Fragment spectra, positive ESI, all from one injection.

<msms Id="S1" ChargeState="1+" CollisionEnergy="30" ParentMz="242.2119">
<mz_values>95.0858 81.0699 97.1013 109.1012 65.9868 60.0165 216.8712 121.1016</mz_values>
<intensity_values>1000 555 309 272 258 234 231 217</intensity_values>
<ann>"C7H11+" "C6H9+" "C7H13+" "C8H13+" "" "" "" "C9H13+"</ann>
</msms>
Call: The ion is C14H28NO2+. RT 5.6 min.

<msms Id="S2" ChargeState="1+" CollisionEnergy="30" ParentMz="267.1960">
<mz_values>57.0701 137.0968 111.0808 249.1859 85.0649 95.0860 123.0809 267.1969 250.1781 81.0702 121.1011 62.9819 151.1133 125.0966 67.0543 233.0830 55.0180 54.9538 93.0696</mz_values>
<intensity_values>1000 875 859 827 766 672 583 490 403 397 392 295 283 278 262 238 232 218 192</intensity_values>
<ann>"C4H9+" "C9H13O+" "C7H11O+" "C16H25O2+" "C5H9O+" "C7H11+" "C8H11O+" "C16H27O3+ (precursor)" "" "C6H9+" "C9H13+" "" "" "C8H13O+" "C5H7+" "" "C3H3O+" "" "C7H9+"</ann>
</msms>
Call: The ion is C16H27O3+. RT 5.4 min.

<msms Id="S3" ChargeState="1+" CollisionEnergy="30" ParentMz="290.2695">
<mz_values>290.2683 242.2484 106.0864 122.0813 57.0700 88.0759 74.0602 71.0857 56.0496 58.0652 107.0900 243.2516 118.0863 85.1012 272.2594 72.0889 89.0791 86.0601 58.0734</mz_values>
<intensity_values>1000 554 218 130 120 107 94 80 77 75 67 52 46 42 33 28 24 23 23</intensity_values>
<ann>"C16H36NO3+ (precursor)" "C15H32NO+" "C4H12NO2+" "C4H12NO3+" "C4H9+" "C4H10NO+" "C3H8NO+" "C5H11+" "C3H6N+" "C3H8N+" "" "" "C5H12NO2+" "C6H13+" "C16H34NO2+" "" "" "C4H8NO+" ""</ann>
</msms>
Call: The ion is C16H36NO3+. RT 5.2 min.

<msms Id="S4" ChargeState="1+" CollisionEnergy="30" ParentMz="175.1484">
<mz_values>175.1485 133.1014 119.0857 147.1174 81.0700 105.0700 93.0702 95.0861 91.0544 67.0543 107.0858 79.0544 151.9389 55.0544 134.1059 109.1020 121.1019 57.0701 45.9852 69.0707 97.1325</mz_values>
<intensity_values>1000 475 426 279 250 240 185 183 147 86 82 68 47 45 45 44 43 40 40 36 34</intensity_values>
<ann>"C13H19+ (precursor)" "C10H13+" "C9H11+" "C11H15+" "C6H9+" "C8H9+" "C7H9+" "C7H11+" "C7H7+" "C5H7+" "C8H11+" "C6H7+" "" "C4H7+" "" "C8H13+" "C9H13+" "C4H9+" "" "C5H9+" ""</ann>
</msms>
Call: The ion is C13H19+. Possibly formed in the source. RT 5.4 min.

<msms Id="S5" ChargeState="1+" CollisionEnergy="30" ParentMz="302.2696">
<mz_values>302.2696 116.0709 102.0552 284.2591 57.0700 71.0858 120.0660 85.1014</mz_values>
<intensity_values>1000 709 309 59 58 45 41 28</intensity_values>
<ann>"C17H36NO3+ (precursor)" "C5H10NO2+" "C4H8NO2+" "C17H34NO2+" "C4H9+" "C5H11+" "C4H10NO3+" "C6H13+"</ann>
</msms>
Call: C17H36NO3+; most likely C17H35NO3 as [M+H]+. No structure assigned. RT 5.4 min.

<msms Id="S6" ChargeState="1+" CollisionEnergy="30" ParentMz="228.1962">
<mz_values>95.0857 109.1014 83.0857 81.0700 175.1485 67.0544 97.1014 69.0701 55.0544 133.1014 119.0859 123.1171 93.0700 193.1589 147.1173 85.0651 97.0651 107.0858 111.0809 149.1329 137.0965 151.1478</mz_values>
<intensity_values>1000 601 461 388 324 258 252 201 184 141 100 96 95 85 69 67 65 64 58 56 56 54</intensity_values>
<ann>"C7H11+" "C8H13+" "C6H11+" "C6H9+" "C13H19+" "C5H7+" "C7H13+" "C5H9+" "C4H7+" "C10H13+" "C9H11+" "C9H15+" "C7H9+" "C13H21O+" "C11H15+" "C5H9O+" "C6H9O+" "C8H11+" "C7H11O+" "C11H17+" "" "C11H19+"</ann>
</msms>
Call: The ion is C13H26NO2+. Class: Fatty Acyls. RT 5.4 min.

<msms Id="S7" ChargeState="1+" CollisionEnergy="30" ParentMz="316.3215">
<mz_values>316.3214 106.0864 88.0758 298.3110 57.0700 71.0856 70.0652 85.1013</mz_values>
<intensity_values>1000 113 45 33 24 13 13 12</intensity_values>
<ann>"C19H42NO2+ (precursor)" "" "" "C19H40NO+" "C4H9+" "C5H11+" "" "C6H13+"</ann>
</msms>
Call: The ion is C19H42NO2+. RT 5.7 min.

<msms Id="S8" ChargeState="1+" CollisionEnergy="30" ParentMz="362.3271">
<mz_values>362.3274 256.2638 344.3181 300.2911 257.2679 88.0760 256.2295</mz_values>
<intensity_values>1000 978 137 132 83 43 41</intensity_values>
<ann>"C20H44NO4+ (precursor)" "C16H34NO+" "" "C18H38NO2+" "" "C4H10NO+" ""</ann>
</msms>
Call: C20H44NO4+; most likely C20H43NO4 as [M+H]+. No structure assigned. RT 5.1 min.
Candidates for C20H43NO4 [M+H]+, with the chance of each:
  CCCCCCCCCCCCN(CCO)CCOCCOCCO (in silico) 15%
  CCCCCCCCCCCCN(CCOCCO)CCOCCO 6%
  not listed 79%

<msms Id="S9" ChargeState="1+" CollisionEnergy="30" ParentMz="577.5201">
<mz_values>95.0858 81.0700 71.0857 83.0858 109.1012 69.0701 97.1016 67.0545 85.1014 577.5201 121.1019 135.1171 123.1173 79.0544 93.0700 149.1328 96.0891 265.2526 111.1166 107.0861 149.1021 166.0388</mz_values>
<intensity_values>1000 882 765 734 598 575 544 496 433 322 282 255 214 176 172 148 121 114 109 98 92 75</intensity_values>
<ann>"C7H11+" "C6H9+" "C5H11+" "C6H11+" "C8H13+" "C5H9+" "C7H13+" "C5H7+" "C6H13+" "C37H69O4+ (precursor)" "C9H13+" "C10H15+" "C9H15+" "C6H7+" "C7H9+" "C11H17+" "" "C18H33O+" "C8H15+" "C8H11+" "" ""</ann>
</msms>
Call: Ion formula probably C37H69O4+. RT 5.5 min.

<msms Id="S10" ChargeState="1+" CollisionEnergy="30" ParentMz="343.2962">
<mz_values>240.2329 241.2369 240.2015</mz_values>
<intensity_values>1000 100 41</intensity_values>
<ann>"C15H30NO+" "" ""</ann>
</msms>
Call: The ion is C19H39N2O3+. Class: Carboxylic acids and derivatives. RT 5.3 min.

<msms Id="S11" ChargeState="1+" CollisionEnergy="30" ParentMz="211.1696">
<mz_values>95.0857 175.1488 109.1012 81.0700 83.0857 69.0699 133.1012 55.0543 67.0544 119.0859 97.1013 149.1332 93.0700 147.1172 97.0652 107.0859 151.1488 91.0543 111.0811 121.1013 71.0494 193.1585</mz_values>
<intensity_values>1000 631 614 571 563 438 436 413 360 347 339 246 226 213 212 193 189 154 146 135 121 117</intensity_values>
<ann>"C7H11+" "C13H19+" "C8H13+" "C6H9+" "C6H11+" "C5H9+" "C10H13+" "C4H7+" "C5H7+" "" "C7H13+" "C11H17+" "C7H9+" "C11H15+" "C6H9O+" "C8H11+" "C11H19+" "C7H7+" "C7H11O+" "C9H13+" "C4H7O+" "C13H21O+"</ann>
</msms>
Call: The ion is C13H23O2+. RT 5.4 min.

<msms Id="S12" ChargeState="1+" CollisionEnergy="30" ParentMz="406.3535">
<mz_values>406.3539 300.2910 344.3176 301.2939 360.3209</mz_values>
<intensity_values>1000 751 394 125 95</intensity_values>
<ann>"C22H48NO5+ (precursor)" "C18H38NO2+" "C20H42NO3+" "" ""</ann>
</msms>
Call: C22H48NO5+; most likely C22H47NO5 as [M+H]+. No structure assigned. RT 5.2 min.
Candidates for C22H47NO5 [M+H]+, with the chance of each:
  CCCCCCCCCCCCN(CCOCCO)CCOCCOCCO 49%
  not listed 51%

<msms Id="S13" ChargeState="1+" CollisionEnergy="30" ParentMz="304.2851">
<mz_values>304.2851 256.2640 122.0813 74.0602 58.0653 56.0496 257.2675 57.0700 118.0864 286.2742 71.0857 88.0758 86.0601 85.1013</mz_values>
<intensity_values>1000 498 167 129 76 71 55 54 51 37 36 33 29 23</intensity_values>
<ann>"C17H38NO3+ (precursor)" "C16H34NO+" "C4H12NO3+" "C3H8NO+" "C3H8N+" "C3H6N+" "" "C4H9+" "C5H12NO2+" "C17H36NO2+" "C5H11+" "C4H10NO+" "C4H8NO+" "C6H13+"</ann>
</msms>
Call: The ion is C17H38NO3+. RT 5.3 min.

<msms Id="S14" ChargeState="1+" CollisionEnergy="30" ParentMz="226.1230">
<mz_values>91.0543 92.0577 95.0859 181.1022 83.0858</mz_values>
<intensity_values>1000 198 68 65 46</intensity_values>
<ann>"C7H7+" "" "C7H11+" "C14H13+" "C6H11+"</ann>
</msms>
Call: The ion is C15H16NO+. RT 5.7 min.

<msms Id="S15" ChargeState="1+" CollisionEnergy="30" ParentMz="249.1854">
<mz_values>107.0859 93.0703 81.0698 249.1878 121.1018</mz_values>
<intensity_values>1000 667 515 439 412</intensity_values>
<ann>"C8H11+" "C7H9+" "C6H9+" "C16H25O2+ (precursor)" "C9H13+"</ann>
</msms>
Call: The ion is C16H25O2+. RT 5.2 min.

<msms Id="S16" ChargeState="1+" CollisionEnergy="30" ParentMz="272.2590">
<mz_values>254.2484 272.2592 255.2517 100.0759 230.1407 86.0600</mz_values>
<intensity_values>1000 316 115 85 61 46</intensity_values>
<ann>"C16H32NO+" "C16H34NO2+ (precursor)" "" "C5H10NO+" "" "C4H8NO+"</ann>
</msms>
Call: The ion is C16H34NO2+. Possibly formed in the source. RT 5.2 min.

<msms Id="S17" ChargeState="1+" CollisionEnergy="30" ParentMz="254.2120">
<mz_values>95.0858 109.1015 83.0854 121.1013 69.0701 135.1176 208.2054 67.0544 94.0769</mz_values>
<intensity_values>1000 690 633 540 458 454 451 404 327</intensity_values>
<ann>"C7H11+" "C8H13+" "C6H11+" "C9H13+" "C5H9+" "C10H15+" "C14H26N+" "C5H7+" ""</ann>
</msms>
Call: The ion is C15H28NO2+. RT 5.4 min.

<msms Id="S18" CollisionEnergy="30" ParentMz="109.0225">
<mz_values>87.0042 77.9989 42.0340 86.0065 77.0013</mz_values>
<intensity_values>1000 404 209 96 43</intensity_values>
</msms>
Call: No confident match or formula. RT 5.2 min.

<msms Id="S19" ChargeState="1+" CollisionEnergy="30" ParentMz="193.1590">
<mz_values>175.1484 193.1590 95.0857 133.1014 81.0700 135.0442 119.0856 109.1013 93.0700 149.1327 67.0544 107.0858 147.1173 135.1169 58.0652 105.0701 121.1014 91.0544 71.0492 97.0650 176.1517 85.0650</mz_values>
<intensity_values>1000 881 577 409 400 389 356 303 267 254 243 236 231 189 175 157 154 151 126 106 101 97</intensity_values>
<ann>"C13H19+" "C13H21O+ (precursor)" "C7H11+" "C10H13+" "C6H9+" "" "C9H11+" "C8H13+" "C7H9+" "C11H17+" "C5H7+" "C8H11+" "C11H15+" "C10H15+" "" "C8H9+" "C9H13+" "C7H7+" "C4H7O+" "C6H9O+" "" "C5H9O+"</ann>
</msms>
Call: The ion is C13H21O+. Possibly formed in the source. RT 5.4 min.

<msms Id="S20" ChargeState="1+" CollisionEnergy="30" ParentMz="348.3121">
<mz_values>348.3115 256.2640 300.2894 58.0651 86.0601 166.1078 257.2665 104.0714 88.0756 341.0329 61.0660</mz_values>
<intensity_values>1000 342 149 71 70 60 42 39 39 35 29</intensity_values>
<ann>"C19H42NO4+ (precursor)" "C16H34NO+" "C18H38NO2+" "C3H8N+" "C4H8NO+" "C6H16NO4+" "" "C4H10NO2+" "C4H10NO+" "" ""</ann>
</msms>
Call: The ion is C19H42NO4+. RT 5.3 min.

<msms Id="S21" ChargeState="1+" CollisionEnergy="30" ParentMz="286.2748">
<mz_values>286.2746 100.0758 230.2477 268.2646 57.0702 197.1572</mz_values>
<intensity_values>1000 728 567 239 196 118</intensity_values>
<ann>"C17H36NO2+ (precursor)" "C5H10NO+" "C14H32NO+" "C17H34NO+" "C4H9+" ""</ann>
</msms>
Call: C17H36NO2+; most likely C17H35NO2 as [M+H]+. No structure assigned. RT 5.5 min.
Candidates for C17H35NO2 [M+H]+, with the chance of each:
  5-(dodecylamino)pentanoic acid, CCCCCCCCCCCCNCCCCC(=O)O 47%
  not listed 53%

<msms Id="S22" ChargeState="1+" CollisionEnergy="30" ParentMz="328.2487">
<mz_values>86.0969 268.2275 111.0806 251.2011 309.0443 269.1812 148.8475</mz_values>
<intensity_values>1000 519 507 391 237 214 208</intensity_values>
<ann>"C5H12N+" "C16H30NO2+" "C7H11O+" "C16H27O2+" "" "" ""</ann>
</msms>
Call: The ion is C18H34NO4+. RT 5.6 min.

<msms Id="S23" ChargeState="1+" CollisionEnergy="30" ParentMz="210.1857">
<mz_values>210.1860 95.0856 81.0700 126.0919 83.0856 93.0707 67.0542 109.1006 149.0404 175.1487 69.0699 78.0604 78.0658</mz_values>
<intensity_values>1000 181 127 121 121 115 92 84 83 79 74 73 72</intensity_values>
<ann>"C13H24NO+ (precursor)" "C7H11+" "C6H9+" "C7H12NO+" "C6H11+" "C7H9+" "C5H7+" "C8H13+" "" "C13H19+" "C5H9+" "" ""</ann>
</msms>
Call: The ion is C13H24NO+. RT 5.3 min.
Candidates, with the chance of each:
  13-aminotridec-8-enoic acid, NCCCCC=CCCCCCCC(=O)O as [M+H-H2O]+ 24%
  SW-B, CCCCC(C)C=C(C)C=C(C)C(N)=O as [M+H]+ 5%
  not listed 71%

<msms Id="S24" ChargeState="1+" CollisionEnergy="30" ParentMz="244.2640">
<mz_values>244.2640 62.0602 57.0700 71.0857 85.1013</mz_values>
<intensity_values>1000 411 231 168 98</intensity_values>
<ann>"C15H34NO+ (precursor)" "C2H8NO+" "C4H9+" "C5H11+" "C6H13+"</ann>
</msms>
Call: C15H34NO+; most likely C15H33NO as [M+H]+. No structure assigned. RT 5.3 min.

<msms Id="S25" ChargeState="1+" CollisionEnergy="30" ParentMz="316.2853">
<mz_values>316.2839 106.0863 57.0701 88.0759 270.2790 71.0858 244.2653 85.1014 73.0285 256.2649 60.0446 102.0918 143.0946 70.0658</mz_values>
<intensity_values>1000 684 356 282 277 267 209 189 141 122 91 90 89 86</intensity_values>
<ann>"C18H38NO3+ (precursor)" "C4H12NO2+" "C4H9+" "C4H10NO+" "C17H36NO+" "C5H11+" "" "C6H13+" "C3H5O2+" "C16H34NO+" "C2H6NO+" "C5H12NO+" "" "C4H8N+"</ann>
</msms>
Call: The ion is C18H38NO3+. RT 5.5 min.
Candidates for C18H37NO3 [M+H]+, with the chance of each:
  N,N-bis(2-hydroxyethyl)tetradecanamide, CCCCCCCCCCCCCC(=O)N(CCO)CCO 24%
  not listed 76%

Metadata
Source: Chryseobacterium timonianum
Acquired on: Thermo Orbitrap Exploris 120
Sample: strain: isolate G5; group: psychrophile; method: positive ion mode; material: sterilized milk culture; treatment: psychrophilic isolate inoculated, 6.5 C for 10 days; chromatography: Reversed phase; ACQUITY UPLC HSS T3 (150 x 2.1mm,1.8um)
Project: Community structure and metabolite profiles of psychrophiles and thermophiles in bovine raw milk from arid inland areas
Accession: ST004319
